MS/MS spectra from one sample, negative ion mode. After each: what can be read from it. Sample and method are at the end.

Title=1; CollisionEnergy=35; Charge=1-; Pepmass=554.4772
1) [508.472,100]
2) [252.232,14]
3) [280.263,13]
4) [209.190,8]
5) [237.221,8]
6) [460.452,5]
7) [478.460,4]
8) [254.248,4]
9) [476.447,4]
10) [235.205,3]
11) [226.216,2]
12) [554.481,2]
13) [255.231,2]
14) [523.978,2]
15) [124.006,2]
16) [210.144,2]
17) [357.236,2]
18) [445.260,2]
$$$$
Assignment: Ion formula C33H64NO5-; adduct and structure open. RT = 409 s.
Peaks:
- 209.190 C14H25O-
- 237.221 C16H29O-
- 252.232 C16H30NO-
- 280.263 C18H34NO-
- 460.452 C31H58NO- (C2H6O4 lost)
- 478.460 C31H60NO2- (C2H4O3 lost)
- 508.472 C32H62NO3- (CH2O2 lost)
- 554.481 precursor

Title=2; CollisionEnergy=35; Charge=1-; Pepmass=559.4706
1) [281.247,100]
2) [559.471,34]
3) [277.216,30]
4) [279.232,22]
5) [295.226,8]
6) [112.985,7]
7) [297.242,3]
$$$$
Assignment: Ion formula C36H63O4-; adduct and structure open. Class: Fatty Acyls. RT = 398 s.
Peaks:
- 277.216 C18H29O2-
- 279.232 C18H31O2-
- 281.247 C18H33O2-
- 295.226 C18H31O3-
- 559.471 precursor

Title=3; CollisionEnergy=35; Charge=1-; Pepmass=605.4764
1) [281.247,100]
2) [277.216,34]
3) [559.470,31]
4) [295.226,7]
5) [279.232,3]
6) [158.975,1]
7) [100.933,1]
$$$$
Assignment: Ion formula C37H65O6-; adduct and structure open. Class: Fatty Acyls. RT = 407 s.
Peaks:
- 277.216 C18H29O2-
- 281.247 C18H33O2-
- 295.226 C18H31O3-
- 559.470 C36H63O4- (CH2O2 lost)

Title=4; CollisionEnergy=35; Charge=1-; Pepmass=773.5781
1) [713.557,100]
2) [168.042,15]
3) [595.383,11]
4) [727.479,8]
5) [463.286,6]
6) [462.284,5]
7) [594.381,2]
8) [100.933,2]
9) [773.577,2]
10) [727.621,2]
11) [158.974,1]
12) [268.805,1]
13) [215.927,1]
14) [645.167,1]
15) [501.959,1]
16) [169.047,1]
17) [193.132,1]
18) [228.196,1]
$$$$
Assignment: [M+HCOO]- of SM 36:2;O2, C41H81N2O6P (rule-based lipid annotation). RT = 392 s.
Peaks:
- 168.042 C4H11NO4P-
- 713.557 C40H78N2O6P- (C2H4O2 lost)
- 773.577 precursor

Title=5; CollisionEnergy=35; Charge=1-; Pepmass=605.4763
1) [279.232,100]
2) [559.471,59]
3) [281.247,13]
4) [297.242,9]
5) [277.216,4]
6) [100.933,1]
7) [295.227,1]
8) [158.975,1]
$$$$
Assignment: Ion formula C37H65O6-; adduct and structure open. RT = 392 s.
Peaks:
- 277.216 C18H29O2-
- 279.232 C18H31O2-
- 281.247 C18H33O2-
- 297.242 C18H33O3-
- 559.471 C36H63O4- (CH2O2 lost)

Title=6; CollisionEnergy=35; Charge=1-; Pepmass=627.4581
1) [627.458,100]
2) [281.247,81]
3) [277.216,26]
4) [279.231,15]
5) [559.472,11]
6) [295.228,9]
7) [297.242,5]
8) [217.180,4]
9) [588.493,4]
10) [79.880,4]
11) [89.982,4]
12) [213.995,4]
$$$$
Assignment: Likely formula C36H64O4 ([M-H+HCOONa]-, ion C37H64NaO6-). Class: Fatty Acyls. Another ion of the same compound would help confirm this. RT = 399 s.
Peaks:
- 217.180 C12H25O3-
- 295.228 C18H31O3-
- 627.458 precursor

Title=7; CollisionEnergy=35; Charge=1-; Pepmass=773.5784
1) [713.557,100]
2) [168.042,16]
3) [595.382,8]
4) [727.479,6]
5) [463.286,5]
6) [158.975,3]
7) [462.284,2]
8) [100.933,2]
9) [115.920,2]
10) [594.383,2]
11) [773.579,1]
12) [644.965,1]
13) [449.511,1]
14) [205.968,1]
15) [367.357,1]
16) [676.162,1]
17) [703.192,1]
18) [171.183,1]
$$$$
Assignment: [M+HCOO]- of SM 36:2;O2, C41H81N2O6P (rule-based lipid annotation). RT = 398 s.
Peaks:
- 168.042 C4H11NO4P-
- 713.557 C40H78N2O6P- (C2H4O2 lost)
- 773.579 precursor

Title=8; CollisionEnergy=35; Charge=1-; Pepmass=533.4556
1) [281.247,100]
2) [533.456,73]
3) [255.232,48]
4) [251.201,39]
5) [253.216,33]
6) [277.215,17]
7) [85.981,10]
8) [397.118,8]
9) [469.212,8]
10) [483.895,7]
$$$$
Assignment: Ion formula C34H61O4-; adduct and structure open. RT = 392 s.
Peaks:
- 251.201 C16H27O2-
- 253.216 C16H29O2-
- 255.232 C16H31O2-
- 277.215 C18H29O2-
- 281.247 C18H33O2-
- 533.456 precursor

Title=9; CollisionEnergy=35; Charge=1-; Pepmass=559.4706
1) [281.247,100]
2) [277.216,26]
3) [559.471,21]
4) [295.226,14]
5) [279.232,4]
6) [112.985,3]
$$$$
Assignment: Ion formula C36H63O4-; adduct and structure open. Class: Fatty Acyls. RT = 405 s.
Peaks:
- 277.216 C18H29O2-
- 281.247 C18H33O2-
- 295.226 C18H31O3-
- 559.471 precursor

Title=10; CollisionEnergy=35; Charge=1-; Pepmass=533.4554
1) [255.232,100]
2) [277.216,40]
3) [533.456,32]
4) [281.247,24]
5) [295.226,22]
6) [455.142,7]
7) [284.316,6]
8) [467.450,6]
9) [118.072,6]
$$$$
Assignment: Ion formula C34H61O4-; adduct and structure open. Class: Fatty Acyls. RT = 399 s.
Peaks:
- 255.232 C16H31O2-
- 277.216 C18H29O2-
- 281.247 C18H33O2-
- 295.226 C18H31O3-
- 467.450 C30H59O3- (C4H2O lost)
- 533.456 precursor

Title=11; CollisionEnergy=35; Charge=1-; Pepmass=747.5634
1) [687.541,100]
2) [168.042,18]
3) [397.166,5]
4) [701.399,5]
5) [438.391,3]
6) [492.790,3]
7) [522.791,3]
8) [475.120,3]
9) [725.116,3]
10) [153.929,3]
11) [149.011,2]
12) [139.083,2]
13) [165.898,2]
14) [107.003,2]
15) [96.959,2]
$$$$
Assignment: [M+HCOO]- of SM 34:1;O2, C39H79N2O6P (rule-based lipid annotation). RT = 402 s.
Peaks:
- 168.042 C4H11NO4P-
- 687.541 C38H76N2O6P- (C2H4O2 lost)

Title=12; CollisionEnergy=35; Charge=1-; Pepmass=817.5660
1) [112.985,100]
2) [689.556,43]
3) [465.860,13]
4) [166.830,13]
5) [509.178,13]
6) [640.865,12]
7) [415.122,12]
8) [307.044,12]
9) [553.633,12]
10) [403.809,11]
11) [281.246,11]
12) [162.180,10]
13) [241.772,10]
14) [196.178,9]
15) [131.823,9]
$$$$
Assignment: Ion formula C41H83N2NaO10P-; adduct and structure open. Another ion of the same compound would help confirm this. RT = 413 s.
Peaks:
- 112.985 C2H2NaO4-

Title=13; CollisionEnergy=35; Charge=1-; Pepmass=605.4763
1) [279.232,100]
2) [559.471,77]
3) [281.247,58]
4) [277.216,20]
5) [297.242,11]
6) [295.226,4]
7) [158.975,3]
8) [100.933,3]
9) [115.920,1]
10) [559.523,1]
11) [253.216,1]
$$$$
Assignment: Ion formula C37H65O6-; adduct and structure open. RT = 395 s.
Peaks:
- 277.216 C18H29O2-
- 279.232 C18H31O2-
- 281.247 C18H33O2-
- 297.242 C18H33O3-
- 559.471 C36H63O4- (CH2O2 lost)

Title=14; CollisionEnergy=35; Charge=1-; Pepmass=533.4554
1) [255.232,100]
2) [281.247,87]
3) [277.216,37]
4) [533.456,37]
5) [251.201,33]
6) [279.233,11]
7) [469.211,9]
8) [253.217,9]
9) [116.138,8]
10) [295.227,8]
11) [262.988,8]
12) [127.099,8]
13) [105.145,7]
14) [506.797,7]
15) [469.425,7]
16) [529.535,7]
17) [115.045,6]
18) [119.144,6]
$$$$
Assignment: Ion formula C34H61O4-; adduct and structure open. Class: Fatty Acyls. RT = 396 s.
Peaks:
- 251.201 C16H27O2-
- 253.217 C16H29O2-
- 255.232 C16H31O2-
- 277.216 C18H29O2-
- 279.233 C18H31O2-
- 281.247 C18H33O2-
- 295.227 C18H31O3-
- 469.425 C29H57O4- (C5H4 lost)
- 533.456 precursor

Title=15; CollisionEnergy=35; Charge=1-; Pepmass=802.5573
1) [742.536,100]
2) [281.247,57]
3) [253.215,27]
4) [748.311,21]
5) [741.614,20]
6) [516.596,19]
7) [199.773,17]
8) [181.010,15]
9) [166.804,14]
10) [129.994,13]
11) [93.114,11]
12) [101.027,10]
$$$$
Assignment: Level 3: PC 16:1_18:1 | C42H80NO8P | [M+HCOO]-. RT = 398 s.
Peaks:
- 253.215 C16H29O2-
- 281.247 C18H33O2-
- 742.536 C41H77NO8P- (C2H4O2 lost)

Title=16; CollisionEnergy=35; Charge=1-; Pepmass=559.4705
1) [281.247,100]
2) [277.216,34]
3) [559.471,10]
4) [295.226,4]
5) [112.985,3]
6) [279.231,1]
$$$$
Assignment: Ion formula C36H63O4-; adduct and structure open. Class: Fatty Acyls. RT = 409 s.
Peaks:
- 277.216 C18H29O2-
- 281.247 C18H33O2-
- 559.471 precursor

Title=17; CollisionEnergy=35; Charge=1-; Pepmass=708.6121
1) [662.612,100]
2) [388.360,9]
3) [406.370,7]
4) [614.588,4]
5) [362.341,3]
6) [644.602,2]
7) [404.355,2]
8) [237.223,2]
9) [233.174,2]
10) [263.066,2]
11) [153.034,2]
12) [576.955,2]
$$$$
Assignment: Ion formula C43H82NO6-; adduct and structure open. Class: Sphingolipids. RT = 404 s.
Peaks:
- 388.360 C26H46NO-
- 406.370 C26H48NO2-
- 662.612 C42H80NO4- (CH2O2 lost)

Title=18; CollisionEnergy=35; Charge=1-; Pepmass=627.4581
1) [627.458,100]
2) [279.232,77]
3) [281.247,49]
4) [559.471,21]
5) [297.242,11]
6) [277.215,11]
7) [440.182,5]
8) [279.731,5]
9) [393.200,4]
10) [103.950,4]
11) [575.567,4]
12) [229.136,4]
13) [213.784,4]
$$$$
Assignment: Likely formula C36H64O4 ([M-H+HCOONa]-, ion C37H64NaO6-). Class: Fatty Acyls. Another ion of the same compound would help confirm this. RT = 395 s

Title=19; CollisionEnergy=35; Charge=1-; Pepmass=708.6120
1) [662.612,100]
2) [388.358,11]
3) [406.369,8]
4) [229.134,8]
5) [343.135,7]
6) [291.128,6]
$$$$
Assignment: Ion formula C43H82NO6-; adduct and structure open. Class: Sphingolipids. RT = 410 s.
Peaks:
- 388.358 C26H46NO-
- 406.369 C26H48NO2-
- 662.612 C42H80NO4- (CH2O2 lost)

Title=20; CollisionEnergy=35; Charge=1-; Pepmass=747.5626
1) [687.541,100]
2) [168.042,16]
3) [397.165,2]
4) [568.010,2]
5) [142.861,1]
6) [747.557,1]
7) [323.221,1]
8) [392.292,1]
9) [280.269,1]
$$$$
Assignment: Fragments are those of a sphingomyelin. Mass fits SM 34:1;O2, C39H79N2O6P, as [M+HCOO]-. Only the total of carbons and double bonds is known. RT = 399 s.
Peaks:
- 168.042 C4H11NO4P-
- 687.541 C38H76N2O6P- (C2H4O2 lost)
- 747.557 precursor

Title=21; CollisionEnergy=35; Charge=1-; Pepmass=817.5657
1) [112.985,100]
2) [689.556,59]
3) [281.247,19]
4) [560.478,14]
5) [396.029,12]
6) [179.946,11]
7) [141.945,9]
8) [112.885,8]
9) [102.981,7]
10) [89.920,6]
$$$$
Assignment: Ion formula C41H83N2NaO10P-; adduct and structure open. Another ion of the same compound would help confirm this. RT = 406 s.
Peaks:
- 112.985 C2H2NaO4-
- 560.478 C32H67NO4P-

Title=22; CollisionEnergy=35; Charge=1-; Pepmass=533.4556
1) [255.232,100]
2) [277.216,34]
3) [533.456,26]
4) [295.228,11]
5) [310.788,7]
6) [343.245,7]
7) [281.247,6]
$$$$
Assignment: Ion formula C34H61O4-; adduct and structure open. RT = 403 s.
Peaks:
- 255.232 C16H31O2-
- 277.216 C18H29O2-
- 281.247 C18H33O2-
- 295.228 C18H31O3-
- 533.456 precursor

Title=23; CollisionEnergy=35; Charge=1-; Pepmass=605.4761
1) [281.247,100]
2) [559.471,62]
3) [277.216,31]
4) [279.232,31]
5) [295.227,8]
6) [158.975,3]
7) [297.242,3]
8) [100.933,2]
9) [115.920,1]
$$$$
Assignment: Ion formula C37H65O6-; adduct and structure open. RT = 398 s.
Peaks:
- 277.216 C18H29O2-
- 279.232 C18H31O2-
- 281.247 C18H33O2-
- 295.227 C18H31O3-
- 559.471 C36H63O4- (CH2O2 lost)

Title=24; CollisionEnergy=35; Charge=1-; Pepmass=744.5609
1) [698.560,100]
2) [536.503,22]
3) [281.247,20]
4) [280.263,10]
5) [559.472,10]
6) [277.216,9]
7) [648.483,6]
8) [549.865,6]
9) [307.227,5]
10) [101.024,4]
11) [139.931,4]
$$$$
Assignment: Ion formula C41H78NO10-; adduct and structure open. Class: Sphingolipids. RT = 413 s.
Peaks:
- 101.024 C4H5O3-
- 277.216 C18H29O2-
- 280.263 C18H34NO-
- 281.247 C18H33O2-
- 307.227 C19H31O3-
- 536.503 C34H66NO3-
- 648.483 C38H66NO7- (C3H12O3 lost)
- 698.560 C40H76NO8- (CH2O2 lost)

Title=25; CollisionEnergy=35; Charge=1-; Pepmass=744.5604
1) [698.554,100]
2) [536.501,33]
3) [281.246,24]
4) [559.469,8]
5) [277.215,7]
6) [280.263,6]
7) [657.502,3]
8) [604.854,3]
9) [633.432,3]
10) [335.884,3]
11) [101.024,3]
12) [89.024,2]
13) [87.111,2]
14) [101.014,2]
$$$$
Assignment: Ion formula C41H78NO10-; adduct and structure open. Class: Sphingolipids. RT = 406 s.
Peaks:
- 277.215 C18H29O2-
- 280.263 C18H34NO-
- 281.246 C18H33O2-
- 536.501 C34H66NO3-
- 698.554 C40H76NO8- (CH2O2 lost)

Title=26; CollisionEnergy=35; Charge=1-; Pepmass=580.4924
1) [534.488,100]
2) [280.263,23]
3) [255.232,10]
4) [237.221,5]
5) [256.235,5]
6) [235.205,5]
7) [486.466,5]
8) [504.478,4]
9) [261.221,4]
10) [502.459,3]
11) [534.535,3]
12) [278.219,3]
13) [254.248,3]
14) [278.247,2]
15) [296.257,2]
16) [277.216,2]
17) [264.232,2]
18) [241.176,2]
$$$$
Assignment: Ion formula C35H66NO5-; adduct and structure open. Class: Fatty Acyls. RT = 409 s.
Peaks:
- 235.205 C16H27O-
- 237.221 C16H29O-
- 255.232 C16H31O2-
- 261.221 C18H29O-
- 280.263 C18H34NO-
- 486.466 C33H60NO- (C2H6O4 lost)
- 504.478 C33H62NO2- (C2H4O3 lost)
- 534.488 C34H64NO3- (CH2O2 lost)

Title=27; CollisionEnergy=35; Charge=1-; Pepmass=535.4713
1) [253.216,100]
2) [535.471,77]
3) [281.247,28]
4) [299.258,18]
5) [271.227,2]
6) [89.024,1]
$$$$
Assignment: Ion formula C34H63O4-; adduct and structure open. Class: Fatty Acyls. RT = 408 s.
Peaks:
- 253.216 C16H29O2-
- 281.247 C18H33O2-
- 299.258 C18H35O3-
- 535.471 precursor

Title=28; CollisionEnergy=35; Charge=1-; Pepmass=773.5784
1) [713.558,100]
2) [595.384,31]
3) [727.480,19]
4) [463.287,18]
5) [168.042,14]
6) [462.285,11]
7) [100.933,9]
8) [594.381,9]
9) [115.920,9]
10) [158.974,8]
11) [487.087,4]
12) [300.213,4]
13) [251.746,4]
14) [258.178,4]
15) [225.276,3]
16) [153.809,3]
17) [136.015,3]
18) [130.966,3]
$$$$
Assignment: Level 3: SM 36:2;O2 | C41H81N2O6P | [M+HCOO]-. Sum composition; the individual chains are not resolved. RT = 404 s.
Peaks:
- 168.042 C4H11NO4P-
- 713.558 C40H78N2O6P- (C2H4O2 lost)

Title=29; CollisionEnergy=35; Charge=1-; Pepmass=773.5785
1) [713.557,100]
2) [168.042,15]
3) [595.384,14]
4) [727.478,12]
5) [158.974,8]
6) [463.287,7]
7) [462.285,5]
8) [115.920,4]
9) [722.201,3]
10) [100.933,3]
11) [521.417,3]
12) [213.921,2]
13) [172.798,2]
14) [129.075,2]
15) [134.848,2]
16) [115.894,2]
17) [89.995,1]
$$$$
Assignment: Level 3: SM 36:2;O2 | C41H81N2O6P | [M+HCOO]-. RT = 401 s.
Peaks:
- 168.042 C4H11NO4P-
- 713.557 C40H78N2O6P- (C2H4O2 lost)

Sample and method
Organism: Homo sapiens
MS platform: Obitrap ID-X Tribrid
Sample metadata: method: HILIC, negative ESI, metabolomics; material: tibial bone; decomposition stage: Skeletonised; clinical group: deceased body donor; time: 872 days post-mortem
Dataset: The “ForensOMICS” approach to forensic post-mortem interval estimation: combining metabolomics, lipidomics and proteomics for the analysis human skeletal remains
